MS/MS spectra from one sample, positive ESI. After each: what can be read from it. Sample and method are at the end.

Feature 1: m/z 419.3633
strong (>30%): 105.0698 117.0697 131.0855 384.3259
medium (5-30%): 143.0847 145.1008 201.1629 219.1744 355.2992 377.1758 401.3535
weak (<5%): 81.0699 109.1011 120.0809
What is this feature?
C26H47N2O2+; most likely C26H46N2O2 as [M+H]+. No structure assigned. (p = 0.85). tR 9.0 min.
Annotated peaks: m/z 105.0698 C8H9+; m/z 117.0697 C9H9+; m/z 131.0855 C10H11+; m/z 143.0847 C11H11+; m/z 145.1008 C11H13+; m/z 201.1629 C15H21+; m/z 219.1744 C15H23O+; m/z 355.2992 C25H39O+; m/z 384.3259 C26H42NO+; m/z 401.3535 C26H45N2O+

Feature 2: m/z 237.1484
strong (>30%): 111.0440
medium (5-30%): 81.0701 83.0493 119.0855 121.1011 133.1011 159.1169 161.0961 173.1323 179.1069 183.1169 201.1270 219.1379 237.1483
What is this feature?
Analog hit: 7-methylidene-10-oxo-4-propan-2-ylundec-5-enoic acid | C=C(C=CC(CCC(=O)O)C(C)C)CCC(C)=O | [M+H]+ | delta -16.0313 | -CH4. So [M+H]+ of C14H20O3. The link is tentative. tR 9.0 min.
Annotated peaks: m/z 81.0701 C6H9+; m/z 111.0440 C6H7O2+; m/z 119.0855 C9H11+; m/z 121.1011 C9H13+; m/z 133.1011 C10H13+; m/z 159.1169 C12H15+; m/z 161.0961 C11H13O+; m/z 173.1323 C13H17+; m/z 179.1069 C11H15O2+; m/z 183.1169 C14H15+; m/z 201.1270 C14H17O+; m/z 219.1379 C14H19O2+; m/z 237.1483 C14H21O3+ precursor

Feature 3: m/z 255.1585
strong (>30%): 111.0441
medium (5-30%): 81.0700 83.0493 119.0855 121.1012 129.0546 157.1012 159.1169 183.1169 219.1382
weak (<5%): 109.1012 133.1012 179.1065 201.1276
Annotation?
Composition C14H23O4+; not identified further. (p = 1.00). tR 9.0 min.
Annotated peaks: m/z 81.0700 C6H9+; m/z 83.0493 C5H7O+; m/z 111.0441 C6H7O2+; m/z 119.0855 C9H11+; m/z 121.1012 C9H13+; m/z 129.0546 C6H9O3+; m/z 133.1012 C10H13+; m/z 157.1012 C12H13+; m/z 159.1169 C12H15+; m/z 179.1065 C11H15O2+; m/z 183.1169 C14H15+; m/z 201.1276 C14H17O+; m/z 219.1382 C14H19O2+

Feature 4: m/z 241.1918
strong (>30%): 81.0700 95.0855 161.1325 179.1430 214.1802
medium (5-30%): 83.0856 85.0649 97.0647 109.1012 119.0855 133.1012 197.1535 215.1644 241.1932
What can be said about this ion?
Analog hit: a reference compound | C[N+]12CCCCC1C(COC(=O)CCN)CCC2 | [M]+ | delta -14.0157 | -CH2. Ion formula C13H25N2O2+. Probably one CH2 fewer (demethylated form or lower homolog); the site is not known. The scaffold is a hypothesis. tR 9.0 min.
Annotated peaks: m/z 81.0700 C6H9+; m/z 83.0856 C6H11+; m/z 85.0649 C5H9O+; m/z 95.0855 C7H11+; m/z 97.0647 C6H9O+; m/z 109.1012 C8H13+; m/z 119.0855 C9H11+; m/z 133.1012 C10H13+; m/z 161.1325 C12H17+; m/z 179.1430 C12H19O+; m/z 197.1535 C12H21O2+; m/z 214.1802 C12H24NO2+; m/z 241.1932 C13H25N2O2+ precursor

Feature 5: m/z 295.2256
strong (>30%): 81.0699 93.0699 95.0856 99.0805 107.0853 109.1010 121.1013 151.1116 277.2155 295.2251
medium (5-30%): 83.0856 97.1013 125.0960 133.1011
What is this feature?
Composition C18H31O3+; not identified further. (p = 1.00). tR 9.0 min.
Annotated peaks: m/z 81.0699 C6H9+; m/z 83.0856 C6H11+; m/z 93.0699 C7H9+; m/z 95.0856 C7H11+; m/z 97.1013 C7H13+; m/z 99.0805 C6H11O+; m/z 107.0853 C8H11+; m/z 109.1010 C8H13+; m/z 121.1013 C9H13+; m/z 125.0960 C8H13O+; m/z 133.1011 C10H13+; m/z 151.1116 C10H15O+; m/z 277.2155 C18H29O2+; m/z 295.2251 C18H31O3+ precursor

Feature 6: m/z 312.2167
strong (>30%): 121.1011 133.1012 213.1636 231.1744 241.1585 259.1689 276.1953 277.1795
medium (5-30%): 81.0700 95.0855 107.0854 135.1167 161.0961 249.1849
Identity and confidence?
Composition C17H30NO4+; not identified further. (p = 0.99). tR 9.0 min.
Annotated peaks: m/z 81.0700 C6H9+; m/z 95.0855 C7H11+; m/z 107.0854 C8H11+; m/z 121.1011 C9H13+; m/z 133.1012 C10H13+; m/z 135.1167 C10H15+; m/z 161.0961 C11H13O+; m/z 213.1636 C16H21+; m/z 231.1744 C16H23O+; m/z 241.1585 C17H21O+; m/z 249.1849 C16H25O2+; m/z 259.1689 C17H23O2+; m/z 276.1953 C17H26NO2+; m/z 277.1795 C17H25O3+

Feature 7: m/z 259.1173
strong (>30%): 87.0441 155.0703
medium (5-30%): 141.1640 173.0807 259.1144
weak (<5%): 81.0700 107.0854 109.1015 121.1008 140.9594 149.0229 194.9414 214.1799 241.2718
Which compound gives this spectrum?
Composition C12H19O6+; not identified further. (p = 0.99). tR 9.1 min.
Ranked candidates: 25% 4,8,12-trimethyl-1,5,9-trioxacyclododecane-2,6,10-trione, CC1CC(=O)OC(C)CC(=O)OC(C)CC(=O)O1 as [M+H]+; 8% 3R-[3R-(3R-Hydroxybutyryloxy)-butyryloxy)buteric acid, CC(O)CC(=O)OC(C)CC(=O)OC(C)CC(=O)O as [M+H-H2O]+; 67% other
Annotated peaks: m/z 87.0441 C4H7O2+; m/z 155.0703 C8H11O3+; m/z 173.0807 C8H13O4+

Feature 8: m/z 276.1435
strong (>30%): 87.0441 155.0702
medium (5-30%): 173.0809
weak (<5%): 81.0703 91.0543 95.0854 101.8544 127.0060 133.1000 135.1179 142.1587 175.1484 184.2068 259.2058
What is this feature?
C12H22NO6+; most likely C12H18O6 as [M+NH4]+. No structure assigned. (p = 0.96). tR 9.1 min.
Ranked candidates for C12H18O6 [M+NH4]+: 35% 4,8,12-trimethyl-1,5,9-trioxacyclododecane-2,6,10-trione, CC1CC(=O)OC(C)CC(=O)OC(C)CC(=O)O1; 5% 3-[3-[(Z)-but-2-enoyl]oxybutanoyloxy]butanoic acid, CC=CC(=O)OC(C)CC(=O)OC(C)CC(=O)O; 60% other
Annotated peaks: m/z 87.0441 C4H7O2+; m/z 91.0543 C7H7+; m/z 155.0702 C8H11O3+; m/z 173.0809 C8H13O4+

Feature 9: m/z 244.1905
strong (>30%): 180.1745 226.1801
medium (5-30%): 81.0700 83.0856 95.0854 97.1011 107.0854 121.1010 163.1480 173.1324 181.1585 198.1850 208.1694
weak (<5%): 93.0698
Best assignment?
C13H26NO3+; most likely C13H25NO3 as [M+H]+. No structure assigned. (p = 0.99). tR 9.1 min.
Ranked candidates for C13H25NO3 [M+H]+: 21% 13-amino-13-oxotridecanoic acid, NC(=O)CCCCCCCCCCCC(=O)O (in silico); 79% other
Annotated peaks: m/z 81.0700 C6H9+; m/z 83.0856 C6H11+; m/z 95.0854 C7H11+; m/z 97.1011 C7H13+; m/z 107.0854 C8H11+; m/z 121.1010 C9H13+; m/z 163.1480 C12H19+; m/z 173.1324 C13H17+; m/z 180.1745 C12H22N+; m/z 181.1585 C12H21O+; m/z 198.1850 C12H24NO+; m/z 208.1694 C13H22NO+; m/z 226.1801 C13H24NO2+

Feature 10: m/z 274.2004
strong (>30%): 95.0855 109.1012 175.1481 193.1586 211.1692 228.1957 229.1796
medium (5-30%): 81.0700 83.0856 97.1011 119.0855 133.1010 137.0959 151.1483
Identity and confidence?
Composition C14H28NO4+; not identified further. (p = 1.00). tR 9.1 min.
Annotated peaks: m/z 81.0700 C6H9+; m/z 83.0856 C6H11+; m/z 95.0855 C7H11+; m/z 97.1011 C7H13+; m/z 109.1012 C8H13+; m/z 119.0855 C9H11+; m/z 133.1010 C10H13+; m/z 137.0959 C9H13O+; m/z 151.1483 C11H19+; m/z 175.1481 C13H19+; m/z 193.1586 C13H21O+; m/z 211.1692 C13H23O2+; m/z 228.1957 C13H26NO2+; m/z 229.1796 C13H25O3+

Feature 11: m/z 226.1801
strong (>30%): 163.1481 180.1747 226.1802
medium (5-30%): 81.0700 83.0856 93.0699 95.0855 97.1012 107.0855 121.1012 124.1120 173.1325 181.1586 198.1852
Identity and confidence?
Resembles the [M+H-H2O]+ spectrum of Brassylic acid (O=C(O)CCCCCCCCCCCC(=O)O, m/z 227.1642); the precursor differs by +HN -O. That gives C13H24NO2+. Probably O replaced by NH (such as acid to amide); the site is not known. The scaffold is a hypothesis. Possibly an in-source product of scan 9. tR 9.1 min.
Annotated peaks: m/z 81.0700 C6H9+; m/z 83.0856 C6H11+; m/z 93.0699 C7H9+; m/z 95.0855 C7H11+; m/z 97.1012 C7H13+; m/z 107.0855 C8H11+; m/z 121.1012 C9H13+; m/z 124.1120 C8H14N+; m/z 163.1481 C12H19+; m/z 173.1325 C13H17+; m/z 180.1747 C12H22N+; m/z 181.1586 C12H21O+; m/z 226.1802 C13H24NO2+ precursor

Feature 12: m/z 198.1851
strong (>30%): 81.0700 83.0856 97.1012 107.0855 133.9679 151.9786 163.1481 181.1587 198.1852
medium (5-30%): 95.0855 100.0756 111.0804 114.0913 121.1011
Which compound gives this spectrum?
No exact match. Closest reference: 3-hydroxylauric acid, CCCCCCCCCC(O)CC(=O)O ([M+H-H2O]+ 199.1693), shifted by -0.9840 (+HN -O). Ion formula C12H24NO+. Likely change: O replaced by NH (such as acid to amide). The scaffold is a hypothesis. tR 9.2 min.
Annotated peaks: m/z 81.0700 C6H9+; m/z 83.0856 C6H11+; m/z 95.0855 C7H11+; m/z 97.1012 C7H13+; m/z 100.0756 C5H10NO+; m/z 107.0855 C8H11+; m/z 111.0804 C7H11O+; m/z 114.0913 C6H12NO+; m/z 121.1011 C9H13+; m/z 163.1481 C12H19+; m/z 181.1587 C12H21O+; m/z 198.1852 C12H24NO+ precursor

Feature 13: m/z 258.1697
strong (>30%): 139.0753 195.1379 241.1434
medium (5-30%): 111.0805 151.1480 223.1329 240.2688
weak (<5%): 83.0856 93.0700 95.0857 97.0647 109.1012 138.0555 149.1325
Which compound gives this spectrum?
Composition C13H24NO4+; not identified further. (p = 1.00). tR 9.2 min.
Annotated peaks: m/z 111.0805 C7H11O+; m/z 139.0753 C8H11O2+; m/z 151.1480 C11H19+; m/z 195.1379 C12H19O2+; m/z 223.1329 C13H19O3+; m/z 241.1434 C13H21O4+

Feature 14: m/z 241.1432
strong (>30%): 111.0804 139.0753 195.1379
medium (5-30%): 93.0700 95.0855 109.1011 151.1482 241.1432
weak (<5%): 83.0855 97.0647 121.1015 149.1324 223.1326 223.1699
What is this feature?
Composition C13H21O4+; not identified further. (p = 0.99) May be an in-source fragment of scan 13. tR 9.2 min.
Annotated peaks: m/z 83.0855 C6H11+; m/z 93.0700 C7H9+; m/z 95.0855 C7H11+; m/z 97.0647 C6H9O+; m/z 109.1011 C8H13+; m/z 111.0804 C7H11O+; m/z 121.1015 C9H13+; m/z 139.0753 C8H11O2+; m/z 151.1482 C11H19+; m/z 195.1379 C12H19O2+; m/z 223.1326 C13H19O3+; m/z 241.1432 C13H21O4+ precursor

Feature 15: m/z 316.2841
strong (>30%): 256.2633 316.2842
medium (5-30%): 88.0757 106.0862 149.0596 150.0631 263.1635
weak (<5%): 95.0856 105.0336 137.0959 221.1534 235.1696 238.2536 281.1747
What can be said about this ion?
Composition C18H38NO3+; not identified further. (p = 1.00). tR 9.2 min.
Annotated peaks: m/z 88.0757 C4H10NO+; m/z 106.0862 C4H12NO2+; m/z 137.0959 C9H13O+; m/z 256.2633 C16H34NO+; m/z 316.2842 C18H38NO3+ precursor

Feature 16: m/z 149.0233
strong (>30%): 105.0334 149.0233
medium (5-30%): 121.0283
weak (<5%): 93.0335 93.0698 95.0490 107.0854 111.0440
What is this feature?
Composition C8H5O3+; not identified further. (p = 1.00). tR 9.3 min.
Annotated peaks: m/z 93.0335 C6H5O+; m/z 105.0334 C7H5O+; m/z 121.0283 C7H5O2+; m/z 149.0233 C8H5O3+ precursor

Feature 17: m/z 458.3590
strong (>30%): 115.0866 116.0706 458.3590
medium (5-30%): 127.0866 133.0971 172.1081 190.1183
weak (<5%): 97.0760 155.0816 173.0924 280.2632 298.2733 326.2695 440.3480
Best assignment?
C24H48N3O5+; most likely C24H47N3O5 as [M+H]+. No structure assigned. Class: Carboxylic acids and derivatives. (p = 1.00). tR 9.3 min.
Ranked candidates for C24H47N3O5 [M+H]+: 22% CCCCCCCCCCCCCCC(O)CC(=O)NCC(=O)NC(CCCN)C(=O)O (in silico); 78% other
Annotated peaks: m/z 115.0866 C5H11N2O+; m/z 116.0706 C5H10NO2+; m/z 127.0866 C6H11N2O+; m/z 133.0971 C5H13N2O2+; m/z 172.1081 C7H14N3O2+; m/z 190.1183 C7H16N3O3+; m/z 440.3480 C24H46N3O4+; m/z 458.3590 C24H48N3O5+ precursor

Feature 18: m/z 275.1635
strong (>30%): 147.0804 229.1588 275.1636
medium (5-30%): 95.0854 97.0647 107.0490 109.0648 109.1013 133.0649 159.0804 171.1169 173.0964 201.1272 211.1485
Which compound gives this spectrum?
C17H23O3+; most likely C17H22O3 as [M+H]+. No structure assigned. (p = 0.80). tR 9.3 min.
Ranked candidates for C17H22O3 [M+H]+: 41% Podocarpic acid, CC1(C(=O)O)CCCC2(C)c3cc(O)ccc3CCC12; 7% CC12CCCC3(OC1=O)C2CC=C1CC(=O)CCC13C; 5% CC12CCC(=O)C=C1CCC1C2=CCCC1(C)C(=O)O; 3% 13-Hydroxy-8,11,13-podocarpatrien-18-oic acid, CC1(C(=O)O)CCCC2(C)c3ccc(O)cc3CCC12; 44% other
Annotated peaks: m/z 95.0854 C7H11+; m/z 97.0647 C6H9O+; m/z 107.0490 C7H7O+; m/z 109.0648 C7H9O+; m/z 109.1013 C8H13+; m/z 133.0649 C9H9O+; m/z 147.0804 C10H11O+; m/z 159.0804 C11H11O+; m/z 171.1169 C13H15+; m/z 173.0964 C12H13O+; m/z 201.1272 C14H17O+; m/z 211.1485 C16H19+; m/z 229.1588 C16H21O+; m/z 275.1636 C17H23O3+ precursor

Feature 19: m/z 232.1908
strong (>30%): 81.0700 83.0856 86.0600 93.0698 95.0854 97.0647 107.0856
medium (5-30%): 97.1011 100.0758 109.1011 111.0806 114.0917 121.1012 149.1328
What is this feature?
Composition C12H26NO3+; not identified further. (p = 0.98). tR 9.3 min.
Annotated peaks: m/z 81.0700 C6H9+; m/z 83.0856 C6H11+; m/z 86.0600 C4H8NO+; m/z 93.0698 C7H9+; m/z 95.0854 C7H11+; m/z 97.0647 C6H9O+; m/z 97.1011 C7H13+; m/z 100.0758 C5H10NO+; m/z 107.0856 C8H11+; m/z 109.1011 C8H13+; m/z 111.0806 C7H11O+; m/z 114.0917 C6H12NO+; m/z 121.1012 C9H13+; m/z 149.1328 C11H17+

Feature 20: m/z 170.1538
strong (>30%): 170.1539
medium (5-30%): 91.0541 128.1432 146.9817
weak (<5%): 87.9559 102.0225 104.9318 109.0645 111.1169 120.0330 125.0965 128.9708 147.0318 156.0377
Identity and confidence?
C10H20NO+; most likely C10H19NO as [M+H]+. No structure assigned. (p = 0.96). tR 9.3 min.
Annotated peaks: m/z 91.0541 C7H7+; m/z 111.1169 C8H15+; m/z 125.0965 C8H13O+; m/z 128.1432 C8H18N+; m/z 170.1539 C10H20NO+ precursor
